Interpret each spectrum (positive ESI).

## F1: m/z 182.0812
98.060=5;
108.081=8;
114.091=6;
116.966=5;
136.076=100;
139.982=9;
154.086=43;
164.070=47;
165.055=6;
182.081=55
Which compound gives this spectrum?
Composition C9H12NO3+; not identified further. Confidence 1.00. RT = 8.3 min.
Peak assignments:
  182.081 precursor
  165.055 C9H9O3+ loss of NH3
  164.070 C9H10NO2+ loss of H2O
  154.086 C8H12NO2+ loss of CO
  136.076 C8H10NO+ loss of CH2O2
  108.081 C7H10N+ loss of C2H2O3
  98.060 C5H8NO+ loss of C4H4O2

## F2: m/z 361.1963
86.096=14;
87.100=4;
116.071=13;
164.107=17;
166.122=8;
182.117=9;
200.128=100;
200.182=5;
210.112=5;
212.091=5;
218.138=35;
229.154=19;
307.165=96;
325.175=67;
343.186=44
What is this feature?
Ion C16H29N2O7+, likely [M+H]+ of C16H28N2O7; structure open. Confidence 0.78. RT = 8.4 min.
Peak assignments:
  343.186 C16H27N2O6+ loss of H2O
  325.175 C16H25N2O5+ loss of 2 H2O
  307.165 C16H23N2O4+ loss of 3 H2O
  229.154 C11H21N2O3+
  218.138 C10H20NO4+
  212.091 C10H14NO4+
  210.112 C11H16NO3+
  200.128 C10H18NO3+
  182.117 C10H16NO2+
  166.122 C10H16NO+
  164.107 C10H14NO+
  116.071 C5H10NO2+
  86.096 C5H12N+

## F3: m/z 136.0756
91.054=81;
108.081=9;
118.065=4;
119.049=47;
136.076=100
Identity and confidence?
Composition C8H10NO+; not identified further. Confidence 1.00. RT = 8.4 min.
Peak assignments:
  136.076 precursor
  119.049 C8H7O+ loss of NH3
  118.065 C8H8N+ loss of H2O
  108.081 C7H10N+ loss of CO
  91.054 C7H7+ loss of CH3NO

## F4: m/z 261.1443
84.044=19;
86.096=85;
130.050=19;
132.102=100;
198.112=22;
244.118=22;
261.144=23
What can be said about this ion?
Level 2: gamma-Glutamylleucine | C11H20N2O5 | [M+H]+ | CC(C)CC(NC(=O)CCC(N)C(=O)O)C(=O)O No standard was run, so an isomer is possible. RT = 8.4 min.
Peak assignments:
  261.144 precursor
  244.118 C11H18NO5+ loss of NH3
  198.112 C10H16NO3+ loss of CH5NO2
  132.102 C6H14NO2+
  130.050 C5H8NO3+
  86.096 C5H12N+
  84.044 C4H6NO+

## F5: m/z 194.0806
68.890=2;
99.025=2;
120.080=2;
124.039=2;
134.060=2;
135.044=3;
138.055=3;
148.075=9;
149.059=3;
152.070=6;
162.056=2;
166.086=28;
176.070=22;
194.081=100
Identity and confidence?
Composition C10H12NO3+; not identified further. Possibly formed in the source. Confidence 0.99. RT = 8.4 min.
Peak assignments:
  194.081 precursor
  176.070 C10H10NO2+ loss of H2O
  166.086 C9H12NO2+ loss of CO
  162.056 C9H8NO2+ loss of CH4O
  152.070 C8H10NO2+ loss of C2H2O
  149.059 C9H9O2+ loss of CH3NO
  148.075 C9H10NO+ loss of CH2O2
  138.055 C7H8NO2+ loss of C3H4O
  135.044 C8H7O2+ loss of C2H5NO
  134.060 C8H8NO+ loss of C2H4O2
  124.039 C6H6NO2+ loss of C4H6O
  120.080 C8H10N+ loss of C2H2O3

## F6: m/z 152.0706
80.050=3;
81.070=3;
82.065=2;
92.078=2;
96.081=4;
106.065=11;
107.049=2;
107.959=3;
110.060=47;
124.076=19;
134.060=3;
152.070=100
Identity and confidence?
Composition C8H10NO2+; not identified further. Confidence 1.00. RT = 8.4 min.
Peak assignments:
  152.070 precursor
  134.060 C8H8NO+ loss of H2O
  124.076 C7H10NO+ loss of CO
  110.060 C6H8NO+ loss of C2H2O
  107.049 C7H7O+ loss of CH3NO
  106.065 C7H8N+ loss of CH2O2
  96.081 C6H10N+ loss of C2O2
  82.065 C5H8N+ loss of C3H2O2
  81.070 C6H9+ loss of C2HNO2
  80.050 C5H6N+ loss of C3H4O2

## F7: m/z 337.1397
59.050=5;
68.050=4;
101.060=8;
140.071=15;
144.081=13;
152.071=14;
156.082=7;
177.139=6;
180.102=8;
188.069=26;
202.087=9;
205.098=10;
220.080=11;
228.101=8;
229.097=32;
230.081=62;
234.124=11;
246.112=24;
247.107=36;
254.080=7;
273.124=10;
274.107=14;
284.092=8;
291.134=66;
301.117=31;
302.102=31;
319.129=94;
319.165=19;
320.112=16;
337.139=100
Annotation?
Ion C16H21N2O6+, likely [M+H]+ of C16H20N2O6; structure open. Confidence 0.97. RT = 8.4 min.
Peak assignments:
  337.139 precursor
  320.112 C16H18NO6+ loss of NH3
  319.129 C16H19N2O5+ loss of H2O
  302.102 C16H16NO5+ loss of H2O + NH3
  291.134 C15H19N2O4+ loss of CH2O2
  284.092 C16H14NO4+ loss of 2 H2O + NH3
  274.107 C15H16NO4+ loss of CH5NO2
  273.124 C15H17N2O3+ loss of CH2O2 + H2O
  254.080 C15H12NO3+ loss of CH9NO3
  247.107 C13H15N2O3+ loss of C3H6O3
  246.112 C14H16NO3+ loss of C2H5NO3
  230.081 C13H12NO3+
  229.097 C13H13N2O2+
  228.101 C14H14NO2+
  205.098 C11H13N2O2+
  202.087 C12H12NO2+
  180.102 C10H14NO2+
  177.139 C11H17N2+
  156.082 C11H10N+
  152.071 C8H10NO2+
  144.081 C10H10N+
  140.071 C7H10NO2+
  101.060 C5H9O2+
  68.050 C4H6N+
  59.050 C3H7O+

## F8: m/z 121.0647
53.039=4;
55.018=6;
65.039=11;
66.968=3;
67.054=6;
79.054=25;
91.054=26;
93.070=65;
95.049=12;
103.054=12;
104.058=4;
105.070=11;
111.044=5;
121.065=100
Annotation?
Composition C8H9O+; not identified further. Likely class: Benzene and substituted derivatives. Confidence 1.00. RT = 8.5 min.
Peak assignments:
  121.065 precursor
  103.054 C8H7+ loss of H2O
  95.049 C6H7O+ loss of C2H2
  93.070 C7H9+ loss of CO
  91.054 C7H7+ loss of CH2O
  79.054 C6H7+ loss of C2H2O
  67.054 C5H7+ loss of C3H2O
  65.039 C5H5+ loss of C3H4O
  55.018 C3H3O+ loss of C5H6
  53.039 C4H5+ loss of C4H4O

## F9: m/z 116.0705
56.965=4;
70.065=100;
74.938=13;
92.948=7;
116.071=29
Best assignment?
Composition C5H10NO2+; not identified further. Possibly formed in the source. Confidence 1.00. RT = 8.5 min.
Peak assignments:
  116.071 precursor
  70.065 C4H8N+ loss of CH2O2

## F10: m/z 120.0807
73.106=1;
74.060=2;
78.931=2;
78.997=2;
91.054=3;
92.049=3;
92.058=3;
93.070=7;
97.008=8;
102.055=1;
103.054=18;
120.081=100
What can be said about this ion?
Composition C8H10N+; not identified further. Confidence 0.98. RT = 8.5 min.
Peak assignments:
  120.081 precursor
  103.054 C8H7+ loss of NH3
  93.070 C7H9+ loss of HCN
  92.049 C6H6N+ loss of C2H4
  91.054 C7H7+ loss of CH3N

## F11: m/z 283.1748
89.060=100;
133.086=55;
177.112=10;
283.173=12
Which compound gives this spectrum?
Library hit: Hexaethylene glycol; C12H26O7; [M+H]+; OCCOCCOCCOCCOCCOCCO. RT = 8.5 min.
Peak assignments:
  283.173 precursor
  177.112 C8H17O4+ (*CCOCCOCCOCCO)
  133.086 C6H13O3+ (*CCOCCOCCO)
  89.060 C4H9O2+ (*CCOCCO)

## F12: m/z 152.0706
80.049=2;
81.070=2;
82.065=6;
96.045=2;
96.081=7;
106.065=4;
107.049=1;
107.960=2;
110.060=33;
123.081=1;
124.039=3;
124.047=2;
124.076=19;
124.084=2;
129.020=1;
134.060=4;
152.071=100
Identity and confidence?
Composition C8H10NO2+; not identified further. Confidence 1.00. RT = 8.6 min.
Peak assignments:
  152.071 precursor
  134.060 C8H8NO+ loss of H2O
  124.076 C7H10NO+ loss of CO
  124.039 C6H6NO2+ loss of C2H4
  110.060 C6H8NO+ loss of C2H2O
  107.049 C7H7O+ loss of CH3NO
  106.065 C7H8N+ loss of CH2O2
  96.081 C6H10N+ loss of C2O2
  96.045 C5H6NO+ loss of C3H4O
  82.065 C5H8N+ loss of C3H2O2
  81.070 C6H9+ loss of C2HNO2
  80.049 C5H6N+ loss of C3H4O2

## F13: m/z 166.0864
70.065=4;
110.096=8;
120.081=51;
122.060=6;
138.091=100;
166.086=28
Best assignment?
Composition C9H12NO2+; not identified further. Confidence 1.00. RT = 8.6 min.
Peak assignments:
  166.086 precursor
  138.091 C8H12NO+ loss of CO
  122.060 C7H8NO+ loss of C2H4O
  120.081 C8H10N+ loss of CH2O2
  110.096 C7H12N+ loss of C2O2
  70.065 C4H8N+ loss of C5H4O2

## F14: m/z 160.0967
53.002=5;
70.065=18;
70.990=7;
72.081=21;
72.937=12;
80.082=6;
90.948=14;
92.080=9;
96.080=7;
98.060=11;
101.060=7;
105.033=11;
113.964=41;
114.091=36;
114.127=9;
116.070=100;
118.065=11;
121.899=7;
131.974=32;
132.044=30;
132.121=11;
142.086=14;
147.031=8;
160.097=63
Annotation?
Composition C7H14NO3+; not identified further. Confidence 0.98. RT = 8.6 min.
Peak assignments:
  160.097 precursor
  142.086 C7H12NO2+ loss of H2O
  116.070 C5H10NO2+ loss of C2H4O
  114.091 C6H12NO+ loss of CH2O2
  101.060 C5H9O2+ loss of C2H5NO
  98.060 C5H8NO+ loss of C2H6O2
  96.080 C6H10N+ loss of CH2O2 + H2O
  72.081 C4H10N+ loss of C3H4O3
  70.065 C4H8N+ loss of C3H6O3
  53.002 C3HO+

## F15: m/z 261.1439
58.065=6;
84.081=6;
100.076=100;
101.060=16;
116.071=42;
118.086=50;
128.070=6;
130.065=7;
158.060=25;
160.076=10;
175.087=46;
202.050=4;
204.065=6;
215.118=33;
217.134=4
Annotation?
Ion C11H21N2O5+, likely [M+H]+ of C11H20N2O5; structure open. Confidence 0.91. RT = 8.7 min.
Peak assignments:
  175.087 C10H11N2O+ loss of CH10O4
  160.076 C10H10NO+
  158.060 C10H8NO+
  130.065 C9H8N+
  128.070 C6H10NO2+
  118.086 C5H12NO2+
  116.071 C5H10NO2+
  101.060 C5H9O2+
  100.076 C5H10NO+
  84.081 C5H10N+
  58.065 C3H8N+

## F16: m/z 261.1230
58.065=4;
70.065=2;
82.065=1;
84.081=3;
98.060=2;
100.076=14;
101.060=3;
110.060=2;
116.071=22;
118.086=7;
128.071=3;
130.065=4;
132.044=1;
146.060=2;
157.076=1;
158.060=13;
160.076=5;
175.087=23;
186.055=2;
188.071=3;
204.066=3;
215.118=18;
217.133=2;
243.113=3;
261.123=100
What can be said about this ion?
Ion C14H17N2O3+, likely [M+H]+ of C14H16N2O3; structure open. Confidence 0.85. RT = 8.7 min.
Ranked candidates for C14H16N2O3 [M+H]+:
  CC1(C)NC(C(=O)O)CC12C(=O)Nc1ccccc12 (in silico) (7%)
  CCC1NC(C(=O)O)CC12C(=O)Nc1ccccc12 (in silico) (3%)
  something else (90%)
Peak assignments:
  261.123 precursor
  243.113 C14H15N2O2+ loss of H2O
  217.133 C13H17N2O+ loss of CO2
  215.118 C13H15N2O+ loss of CH2O2
  204.066 C11H10NO3+ loss of C3H7N
  188.071 C11H10NO2+ loss of C3H7NO
  186.055 C11H8NO2+ loss of C3H9NO
  175.087 C10H11N2O+ loss of C4H6O2
  160.076 C10H10NO+
  158.060 C10H8NO+
  157.076 C10H9N2+
  146.060 C9H8NO+
  132.044 C8H6NO+
  130.065 C9H8N+
  128.071 C6H10NO2+
  118.086 C5H12NO2+
  116.071 C5H10NO2+
  110.060 C6H8NO+
  101.060 C5H9O2+
  100.076 C5H10NO+
  98.060 C5H8NO+
  84.081 C5H10N+
  82.065 C5H8N+
  70.065 C4H8N+
  58.065 C3H8N+

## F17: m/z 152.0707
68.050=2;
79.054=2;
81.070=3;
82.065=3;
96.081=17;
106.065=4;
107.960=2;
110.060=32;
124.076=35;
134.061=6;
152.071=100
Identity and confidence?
Composition C8H10NO2+; not identified further. Confidence 1.00. RT = 8.7 min.
Peak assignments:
  152.071 precursor
  134.061 C8H8NO+ loss of H2O
  124.076 C7H10NO+ loss of CO
  110.060 C6H8NO+ loss of C2H2O
  106.065 C7H8N+ loss of CH2O2
  96.081 C6H10N+ loss of C2O2
  82.065 C5H8N+ loss of C3H2O2
  81.070 C6H9+ loss of C2HNO2
  79.054 C6H7+ loss of C2H3NO2
  68.050 C4H6N+ loss of C4H4O2

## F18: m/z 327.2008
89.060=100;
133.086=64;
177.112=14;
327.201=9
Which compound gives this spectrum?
Composition C14H31O8+; not identified further. Confidence 1.00. RT = 8.8 min.
Peak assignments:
  327.201 precursor
  177.112 C8H17O4+
  133.086 C6H13O3+
  89.060 C4H9O2+

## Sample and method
Source: Homo sapiens
Method: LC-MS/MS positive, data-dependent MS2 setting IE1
Extract: lyophilized
Treatment: vegan diet
Material: stool
Dataset: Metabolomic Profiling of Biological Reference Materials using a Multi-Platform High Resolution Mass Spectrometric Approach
